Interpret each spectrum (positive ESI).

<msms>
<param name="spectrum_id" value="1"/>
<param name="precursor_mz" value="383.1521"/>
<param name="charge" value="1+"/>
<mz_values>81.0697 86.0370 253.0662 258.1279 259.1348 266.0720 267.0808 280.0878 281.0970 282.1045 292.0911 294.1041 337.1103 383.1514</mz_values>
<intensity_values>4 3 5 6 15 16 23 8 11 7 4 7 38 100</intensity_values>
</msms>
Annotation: C22H24ClN2O2+; most likely C22H23ClN2O2 as [M+H]+. No structure assigned. Likely class: Benzazepines. Elutes at 5.8 min.
Annotated peaks: 81.0697 = C6H9+; 253.0662 = C16H12ClN+•; 258.1279 = C19H16N+; 259.1348 = C19H17N+•; 267.0808 = C17H14ClN+•; 280.0878 = C18H15ClN+; 281.0970 = C18H16ClN+•; 282.1045 = C18H17ClN+; 294.1041 = C19H17ClN+ (loss of C3H7NO2); 337.1103 = C20H18ClN2O+ (loss of C2H6O); 383.1514 = C22H24ClN2O2+ precursor

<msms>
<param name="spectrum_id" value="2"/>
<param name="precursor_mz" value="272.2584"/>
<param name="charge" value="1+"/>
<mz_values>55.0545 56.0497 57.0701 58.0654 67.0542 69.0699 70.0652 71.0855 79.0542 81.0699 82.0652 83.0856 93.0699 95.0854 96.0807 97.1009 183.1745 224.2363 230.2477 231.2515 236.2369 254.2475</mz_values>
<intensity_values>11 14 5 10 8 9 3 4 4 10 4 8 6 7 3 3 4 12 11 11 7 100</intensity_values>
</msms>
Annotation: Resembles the [M+H]+ spectrum of 1-(hydroxyamino)pentadecan-2-ol (CCCCCCCCCCCCCC(O)CNO, m/z 260.2584); the precursor differs by +C. (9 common, 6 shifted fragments) That gives C16H33NO2 ([M+H]+). Treat the relationship as a lead only. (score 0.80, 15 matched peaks). Elutes at 6.2 min.
Annotated peaks: 55.0545 = C4H7+; 56.0497 = C3H6N+; 57.0701 = C4H9+; 67.0542 = C5H7+; 69.0699 = C5H9+; 70.0652 = C4H8N+; 71.0855 = C5H11+; 79.0542 = C6H7+; 81.0699 = C6H9+; 82.0652 = C5H8N+; 83.0856 = C6H11+; 93.0699 = C7H9+; 95.0854 = C7H11+; 96.0807 = C6H10N+; 97.1009 = C7H13+; 224.2363 = C15H30N+ (loss of CH4O2); 236.2369 = C16H30N+ (loss of 2 H2O); 254.2475 = C16H32NO+ (loss of H2O)

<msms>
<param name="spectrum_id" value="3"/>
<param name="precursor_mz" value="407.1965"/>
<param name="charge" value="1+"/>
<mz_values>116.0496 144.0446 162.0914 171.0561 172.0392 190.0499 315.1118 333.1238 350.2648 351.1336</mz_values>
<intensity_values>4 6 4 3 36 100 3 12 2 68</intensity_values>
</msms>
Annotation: Best ion formula, uncertain: C24H27N2O4+. Elutes at 6.4 min.
Annotated peaks: 144.0446 = C9H6NO+; 172.0392 = C10H6NO2+; 190.0499 = C10H8NO3+; 333.1238 = C20H17N2O3+ (loss of C4H10O); 351.1336 = C20H19N2O4+ (loss of C4H8)

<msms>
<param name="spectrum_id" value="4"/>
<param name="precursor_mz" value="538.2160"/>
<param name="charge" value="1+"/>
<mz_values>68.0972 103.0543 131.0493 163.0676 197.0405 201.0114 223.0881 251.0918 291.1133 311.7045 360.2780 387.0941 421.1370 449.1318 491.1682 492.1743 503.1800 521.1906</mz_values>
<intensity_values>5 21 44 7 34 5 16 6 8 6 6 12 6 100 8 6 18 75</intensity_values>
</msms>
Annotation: Level 3: C26H27F3N2O6 | [M+NH4]+ | Tezacaftor or isomer | CC(C)(CO)c1cc2cc(NC(=O)C3(c4ccc5c(c4)OC(F)(F)O5)CC3)c(F)cc2n1CC(O)CO. Compound class: Indoles and derivatives. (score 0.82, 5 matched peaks). Elutes at 6.5 min.
Annotated peaks: 103.0543 = C8H7+; 131.0493 = C9H7O+; 449.1318 = C22H20F3N2O5+ (loss of C4H11NO); 521.1906 = C26H28F3N2O6+ (loss of NH3)

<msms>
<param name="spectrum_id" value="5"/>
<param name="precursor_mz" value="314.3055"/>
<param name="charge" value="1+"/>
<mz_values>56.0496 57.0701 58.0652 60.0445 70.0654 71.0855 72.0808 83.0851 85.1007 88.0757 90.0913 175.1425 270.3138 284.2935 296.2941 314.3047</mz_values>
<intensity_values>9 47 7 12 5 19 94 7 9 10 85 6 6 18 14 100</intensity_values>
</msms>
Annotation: Ion formula C19H40NO2+; adduct and structure open. Elutes at 7.0 min.
Annotated peaks: 56.0496 = C3H6N+; 57.0701 = C4H9+; 58.0652 = C3H8N+; 60.0445 = C2H6NO+; 70.0654 = C4H8N+; 71.0855 = C5H11+; 72.0808 = C4H10N+; 83.0851 = C6H11+; 85.1007 = C6H13+; 88.0757 = C4H10NO+; 90.0913 = C4H12NO+; 296.2941 = C19H38NO+ (loss of H2O); 314.3047 = C19H40NO2+ precursor

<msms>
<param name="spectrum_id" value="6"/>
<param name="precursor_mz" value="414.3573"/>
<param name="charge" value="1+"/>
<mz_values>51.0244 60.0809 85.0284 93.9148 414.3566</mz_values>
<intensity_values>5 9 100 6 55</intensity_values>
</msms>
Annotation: Ion formula C24H48NO4+; adduct and structure open. Likely class: Fatty Acyls. Elutes at 7.3 min.
Annotated peaks: 60.0809 = C3H10N+; 85.0284 = C4H5O2+; 414.3566 = C24H48NO4+ precursor

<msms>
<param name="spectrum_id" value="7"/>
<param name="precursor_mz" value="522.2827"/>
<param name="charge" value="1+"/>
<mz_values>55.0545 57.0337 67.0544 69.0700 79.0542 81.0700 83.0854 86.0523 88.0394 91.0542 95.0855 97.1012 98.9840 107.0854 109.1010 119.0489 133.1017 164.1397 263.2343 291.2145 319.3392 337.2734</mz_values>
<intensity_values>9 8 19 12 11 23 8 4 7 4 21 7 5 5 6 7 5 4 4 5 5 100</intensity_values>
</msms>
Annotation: Ion formula C24H45NO9P+; adduct and structure open. Likely class: Glycerophospholipids. Elutes at 7.5 min.
Annotated peaks: 55.0545 = C4H7+; 57.0337 = C3H5O+; 67.0544 = C5H7+; 69.0700 = C5H9+; 79.0542 = C6H7+; 81.0700 = C6H9+; 83.0854 = C6H11+; 88.0394 = C3H6NO2+; 91.0542 = C7H7+; 95.0855 = C7H11+; 97.1012 = C7H13+; 98.9840 = H4O4P+; 107.0854 = C8H11+; 109.1010 = C8H13+; 119.0489 = C8H7O+; 133.1017 = C10H13+; 337.2734 = C21H37O3+

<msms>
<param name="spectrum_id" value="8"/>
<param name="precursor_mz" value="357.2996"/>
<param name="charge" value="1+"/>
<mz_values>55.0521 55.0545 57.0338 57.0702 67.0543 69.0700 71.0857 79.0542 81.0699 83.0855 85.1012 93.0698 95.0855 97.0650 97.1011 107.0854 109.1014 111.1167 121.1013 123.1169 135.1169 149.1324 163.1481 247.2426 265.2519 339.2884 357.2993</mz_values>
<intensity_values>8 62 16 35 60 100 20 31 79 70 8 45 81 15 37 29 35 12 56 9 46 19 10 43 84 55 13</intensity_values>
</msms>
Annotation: [M+H]+ of MG 18:1, C21H40O4. Elutes at 7.5 min.
Annotated peaks: 55.0545 = C4H7+; 57.0338 = C3H5O+; 57.0702 = C4H9+; 67.0543 = C5H7+; 69.0700 = C5H9+; 71.0857 = C5H11+; 79.0542 = C6H7+; 81.0699 = C6H9+; 83.0855 = C6H11+; 85.1012 = C6H13+; 93.0698 = C7H9+; 95.0855 = C7H11+; 97.0650 = C6H9O+; 97.1011 = C7H13+; 107.0854 = C8H11+; 109.1014 = C8H13+; 111.1167 = C8H15+; 121.1013 = C9H13+; 123.1169 = C9H15+; 135.1169 = C10H15+; 149.1324 = C11H17+; 163.1481 = C12H19+; 247.2426 = C18H31+; 265.2519 = C18H33O+ (loss of C3H8O3); 339.2884 = C21H39O3+ (loss of H2O); 357.2993 = C21H41O4+ precursor

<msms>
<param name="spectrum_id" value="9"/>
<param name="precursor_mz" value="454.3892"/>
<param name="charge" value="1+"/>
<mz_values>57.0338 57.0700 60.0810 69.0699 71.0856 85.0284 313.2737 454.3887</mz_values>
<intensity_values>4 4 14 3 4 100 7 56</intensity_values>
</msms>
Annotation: Ion formula C27H52NO4+; adduct and structure open. Likely class: Fatty Acyls. Elutes at 7.5 min.
Annotated peaks: 60.0810 = C3H10N+; 85.0284 = C4H5O2+; 313.2737 = C19H37O3+; 454.3887 = C27H52NO4+ precursor

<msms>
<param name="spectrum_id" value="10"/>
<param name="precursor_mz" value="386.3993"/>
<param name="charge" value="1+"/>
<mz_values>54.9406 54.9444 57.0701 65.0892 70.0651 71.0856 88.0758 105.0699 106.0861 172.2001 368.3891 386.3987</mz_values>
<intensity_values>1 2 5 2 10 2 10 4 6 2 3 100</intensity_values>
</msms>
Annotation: Ion formula C24H52NO2+; adduct and structure open. Elutes at 7.6 min.
Annotated peaks: 57.0701 = C4H9+; 71.0856 = C5H11+; 368.3891 = C24H50NO+ (loss of H2O); 386.3987 = C24H52NO2+ precursor

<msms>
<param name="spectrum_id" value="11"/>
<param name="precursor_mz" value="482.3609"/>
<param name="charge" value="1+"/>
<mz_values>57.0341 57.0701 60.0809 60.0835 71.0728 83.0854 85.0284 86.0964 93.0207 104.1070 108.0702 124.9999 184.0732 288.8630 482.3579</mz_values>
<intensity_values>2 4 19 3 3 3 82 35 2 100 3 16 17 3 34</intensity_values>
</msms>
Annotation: Ion formula C24H53NO6P+; adduct and structure open. Likely class: Glycerophospholipids. Elutes at 7.8 min.
Annotated peaks: 57.0701 = C4H9+; 60.0809 = C3H10N+; 85.0284 = C4H5O2+; 86.0964 = C5H12N+; 104.1070 = C5H14NO+; 124.9999 = C2H6O4P+; 184.0732 = C5H15NO4P+; 482.3579 = C24H53NO6P+ precursor

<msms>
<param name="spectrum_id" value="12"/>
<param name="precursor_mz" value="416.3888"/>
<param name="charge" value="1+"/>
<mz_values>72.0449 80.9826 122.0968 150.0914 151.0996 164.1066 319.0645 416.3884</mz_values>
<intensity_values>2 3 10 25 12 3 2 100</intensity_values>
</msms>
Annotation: Best ion formula, uncertain: C28H50NO+. Likely class: Prenol lipids. Elutes at 7.9 min.
Annotated peaks: 72.0449 = C3H6NO+; 122.0968 = C8H12N+; 150.0914 = C9H12NO+; 151.0996 = C9H13NO+•; 164.1066 = C10H14NO+; 416.3884 = C28H50NO+ precursor
Possible structures for C28H49NO [M+H]+ (probability): Cc1c(N)cc2c(c1C)OC(C)(CCCC(C)CCCC(C)CCCC(C)C)CC2 0.11; Cc1cc(N)c(C)c2c1OC(C)(CCCC(C)CCCC(C)CCCC(C)C)CC2 0.07; Cc1cc2c(c(C)c1O)CCC(C)(CCCC(C)CCCC(C)CCCC(C)C)N2 0.04; Cc1nc(C)c2c(c1C)OC(C)(CCCC(C)CCCC(C)CCCC(C)C)CC2 (in silico) 0.03; none of these 0.75

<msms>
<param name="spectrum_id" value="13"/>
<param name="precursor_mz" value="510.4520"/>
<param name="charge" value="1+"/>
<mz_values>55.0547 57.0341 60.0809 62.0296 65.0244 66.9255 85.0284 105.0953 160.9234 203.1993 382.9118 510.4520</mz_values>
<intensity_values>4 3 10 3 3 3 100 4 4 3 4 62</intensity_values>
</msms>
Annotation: Ion formula C31H60NO4+; adduct and structure open. Likely class: Fatty Acyls. Elutes at 8.0 min.
Annotated peaks: 60.0809 = C3H10N+; 85.0284 = C4H5O2+; 510.4520 = C31H60NO4+ precursor

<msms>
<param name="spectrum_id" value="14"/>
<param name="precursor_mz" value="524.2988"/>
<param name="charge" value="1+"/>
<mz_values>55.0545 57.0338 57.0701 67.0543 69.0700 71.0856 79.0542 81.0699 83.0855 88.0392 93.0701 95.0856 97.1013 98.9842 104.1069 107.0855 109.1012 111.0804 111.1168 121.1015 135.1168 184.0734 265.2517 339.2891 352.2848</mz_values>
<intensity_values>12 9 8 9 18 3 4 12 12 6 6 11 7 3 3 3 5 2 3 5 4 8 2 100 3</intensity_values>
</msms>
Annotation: Ion formula C24H47NO9P+; adduct and structure open. Likely class: Glycerophospholipids. Elutes at 8.2 min.
Annotated peaks: 55.0545 = C4H7+; 57.0338 = C3H5O+; 57.0701 = C4H9+; 67.0543 = C5H7+; 69.0700 = C5H9+; 81.0699 = C6H9+; 83.0855 = C6H11+; 88.0392 = C3H6NO2+; 93.0701 = C7H9+; 95.0856 = C7H11+; 97.1013 = C7H13+; 109.1012 = C8H13+; 121.1015 = C9H13+; 184.0734 = C5H15NO4P+; 339.2891 = C21H39O3+

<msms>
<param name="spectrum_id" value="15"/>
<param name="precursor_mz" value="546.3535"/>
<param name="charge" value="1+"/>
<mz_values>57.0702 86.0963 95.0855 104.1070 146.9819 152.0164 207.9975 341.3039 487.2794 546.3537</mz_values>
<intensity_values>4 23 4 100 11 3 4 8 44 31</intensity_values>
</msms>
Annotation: C26H54NO7P, seen as [M+Na]+: LPC 18:0. (lysophosphatidylcholine). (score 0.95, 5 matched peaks). Elutes at 8.2 min.
Annotated peaks: 86.0963 = C5H12N+; 95.0855 = C7H11+; 104.1070 = C5H14NO+; 146.9819 = C2H5NaO4P+; 341.3039 = C21H41O3+; 487.2794 = C23H45NaO7P+ (loss of C3H9N); 546.3537 = C26H54NNaO7P+ precursor

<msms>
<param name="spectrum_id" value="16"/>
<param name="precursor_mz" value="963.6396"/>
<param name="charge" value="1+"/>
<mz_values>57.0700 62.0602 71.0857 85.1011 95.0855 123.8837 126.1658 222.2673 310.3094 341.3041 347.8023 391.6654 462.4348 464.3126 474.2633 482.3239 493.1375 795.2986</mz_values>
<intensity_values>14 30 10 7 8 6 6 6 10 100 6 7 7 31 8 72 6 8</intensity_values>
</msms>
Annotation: Ion formula C46H97N2O14P2+; adduct and structure open. Likely class: Glycerophospholipids. Elutes at 8.2 min.
Annotated peaks: 57.0700 = C4H9+; 62.0602 = C2H8NO+; 71.0857 = C5H11+; 85.1011 = C6H13+; 95.0855 = C7H11+; 310.3094 = C20H40NO+; 341.3041 = C21H41O3+; 464.3126 = C23H47NO6P+; 482.3239 = C23H49NO7P+

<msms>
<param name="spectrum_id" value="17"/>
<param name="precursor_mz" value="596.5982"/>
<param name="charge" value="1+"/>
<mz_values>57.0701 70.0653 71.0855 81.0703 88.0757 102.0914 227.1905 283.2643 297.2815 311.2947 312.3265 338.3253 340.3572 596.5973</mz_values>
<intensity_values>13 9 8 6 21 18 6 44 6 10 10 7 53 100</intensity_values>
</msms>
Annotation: Ion formula C38H78NO3+; adduct and structure open. Elutes at 8.8 min.
Annotated peaks: 57.0701 = C4H9+; 71.0855 = C5H11+; 81.0703 = C6H9+; 283.2643 = C18H35O2+; 311.2947 = C20H39O2+; 312.3265 = C20H42NO+; 340.3572 = C22H46NO+; 596.5973 = C38H78NO3+ precursor

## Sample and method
Organism: Homo sapiens
Mass spectrometer: Q Exactive
Run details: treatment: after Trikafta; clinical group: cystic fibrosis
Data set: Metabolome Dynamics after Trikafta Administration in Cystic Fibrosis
Keywords: Cystic fibrosis, TRIKAFTA
